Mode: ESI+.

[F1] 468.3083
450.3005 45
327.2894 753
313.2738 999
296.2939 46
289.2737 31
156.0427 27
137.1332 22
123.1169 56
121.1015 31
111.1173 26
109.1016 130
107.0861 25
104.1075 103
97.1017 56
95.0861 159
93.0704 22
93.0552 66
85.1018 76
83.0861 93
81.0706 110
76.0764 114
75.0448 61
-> Level 3: LPE 17:0 | C22H46NO7P | [M+H]+. It comes off at 614 s.
Peak assignments: 75.0448 C3H7O2+; 76.0764 C3H10NO+; 81.0706 C6H9+; 83.0861 C6H11+; 85.1018 C6H13+; 93.0552 C3H9O3+; 95.0861 C7H11+; 97.1017 C7H13+; 109.1016 C8H13+; 123.1169 C9H15+; 313.2738 C19H37O3+; 327.2894 C20H39O3+

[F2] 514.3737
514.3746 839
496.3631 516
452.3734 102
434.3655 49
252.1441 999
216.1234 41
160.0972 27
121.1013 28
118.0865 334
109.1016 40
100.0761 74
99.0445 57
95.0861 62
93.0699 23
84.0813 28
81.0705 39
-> Ion formula C28H52NO7+; adduct and structure open. It comes off at 620 s.
Peak assignments: 95.0861 C7H11+; 99.0445 C5H7O2+; 100.0761 C5H10NO+; 109.1016 C8H13+; 118.0865 C5H12NO2+; 216.1234 C10H18NO4+; 252.1441 C10H22NO6+; 452.3734 C27H50NO4+ (loss of CH2O3); 496.3631 C28H50NO6+ (loss of H2O); 514.3746 C28H52NO7+ precursor

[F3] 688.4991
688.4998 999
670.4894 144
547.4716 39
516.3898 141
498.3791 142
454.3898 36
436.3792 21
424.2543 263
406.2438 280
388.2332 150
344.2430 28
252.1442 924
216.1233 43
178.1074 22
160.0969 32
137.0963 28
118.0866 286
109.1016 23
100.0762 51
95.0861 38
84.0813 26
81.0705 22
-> Level 4: C37H69NO10 | [M+H]+. It comes off at 627 s.
Peak assignments: 95.0861 C7H11+; 100.0762 C5H10NO+; 118.0866 C5H12NO2+; 216.1233 C10H18NO4+; 252.1442 C10H22NO6+; 388.2332 C19H34NO7+; 406.2438 C19H36NO8+; 424.2543 C19H38NO9+; 498.3791 C28H52NO6+; 516.3898 C28H54NO7+; 547.4716 C35H63O4+; 670.4894 C37H68NO9+ (loss of H2O); 688.4998 C37H70NO10+ precursor

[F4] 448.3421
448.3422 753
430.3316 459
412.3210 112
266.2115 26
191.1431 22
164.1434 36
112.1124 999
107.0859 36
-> Ion formula C27H46NO4+; adduct and structure open. Class: Steroids and steroid derivatives. It comes off at 615 s.
Peak assignments: 112.1124 C7H14N+; 412.3210 C27H42NO2+ (loss of 2 H2O); 430.3316 C27H44NO3+ (loss of H2O); 448.3422 C27H46NO4+ precursor

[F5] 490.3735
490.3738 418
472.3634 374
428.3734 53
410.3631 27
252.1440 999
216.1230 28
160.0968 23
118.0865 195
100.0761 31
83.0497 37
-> Ion formula probably C26H52NO7+. It comes off at 623 s.
Peak assignments: 118.0865 C5H12NO2+; 252.1440 C10H22NO6+; 428.3734 C25H50NO4+ (loss of CH2O3); 472.3634 C26H50NO6+ (loss of H2O); 490.3738 C26H52NO7+ precursor

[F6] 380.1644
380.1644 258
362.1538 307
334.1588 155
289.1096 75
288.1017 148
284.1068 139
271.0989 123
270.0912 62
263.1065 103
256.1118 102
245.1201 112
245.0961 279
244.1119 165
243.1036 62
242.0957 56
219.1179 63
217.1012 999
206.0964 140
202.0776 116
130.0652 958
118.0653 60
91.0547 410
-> C26H22NO2+; most likely C26H21NO2 as [M+H]+. No structure assigned. It comes off at 614 s.
Peak assignments: 91.0547 C7H7+; 118.0653 C8H8N+; 130.0652 C9H8N+; 202.0776 C16H10+•; 206.0964 C15H12N+; 217.1012 C17H13+; 219.1179 C17H15+; 244.1119 C18H14N+; 245.0961 C18H13O+; 245.1201 C18H15N+•; 256.1118 C19H14N+; 263.1065 C18H15O2+; 270.0912 C19H12NO+; 271.0989 C19H13NO+•; 284.1068 C20H14NO+ (loss of C6H8O); 288.1017 C19H14NO2+ (loss of C7H8); 334.1588 C25H20N+ (loss of CH2O2); 362.1538 C26H20NO+ (loss of H2O); 380.1644 C26H22NO2+ precursor

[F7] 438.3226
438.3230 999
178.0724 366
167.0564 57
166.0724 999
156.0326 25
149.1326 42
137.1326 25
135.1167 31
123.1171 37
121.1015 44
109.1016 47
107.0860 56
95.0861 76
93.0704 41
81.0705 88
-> C26H40N5O+; most likely C26H39N5O as [M+H]+. No structure assigned. Class: Prenol lipids. It comes off at 630 s.
Structure candidates for C26H39N5O [M+H]+, most likely first: C=C1CCC2C(C)(C)CCCC2(C)C1CCC(C)=CCn1c(=O)n(C)c2ncnc(N)c21 14%; CC(=CCn1c(=O)n(C)c2ncnc(N)c21)CCC1(C)C(C)CCC2(C)C(C)=CCCC21 9%; C=C1CCC2C(C)(C)CCCC2(C)C1CCC(C)=CCn1c[n+](C)c2ncnc(N[O-])c21 4%; not listed 73%
Peak assignments: 81.0705 C6H9+; 93.0704 C7H9+; 95.0861 C7H11+; 107.0860 C8H11+; 109.1016 C8H13+; 121.1015 C9H13+; 149.1326 C11H17+; 166.0724 C6H8N5O+; 178.0724 C7H8N5O+; 438.3230 C26H40N5O+ precursor

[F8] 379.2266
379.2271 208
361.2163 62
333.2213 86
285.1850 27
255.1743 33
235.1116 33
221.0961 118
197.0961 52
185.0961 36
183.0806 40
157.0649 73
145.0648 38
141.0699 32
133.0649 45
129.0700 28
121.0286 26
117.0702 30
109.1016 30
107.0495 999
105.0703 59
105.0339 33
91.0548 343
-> Ion formula C25H31O3+; adduct and structure open. It comes off at 629 s.
Peak assignments: 91.0548 C7H7+; 105.0703 C8H9+; 107.0495 C7H7O+; 133.0649 C9H9O+; 157.0649 C11H9O+; 197.0961 C14H13O+; 221.0961 C16H13O+; 333.2213 C24H29O+ (loss of CH2O2); 361.2163 C25H29O2+ (loss of H2O); 379.2271 C25H31O3+ precursor

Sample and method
Source given for the study: environmental samples
Acquired on: Q Exactive
Preparation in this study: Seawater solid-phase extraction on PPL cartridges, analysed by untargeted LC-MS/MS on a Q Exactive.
Extract: PPL solid-phase extraction
Material: coastal sea water DOM
Study: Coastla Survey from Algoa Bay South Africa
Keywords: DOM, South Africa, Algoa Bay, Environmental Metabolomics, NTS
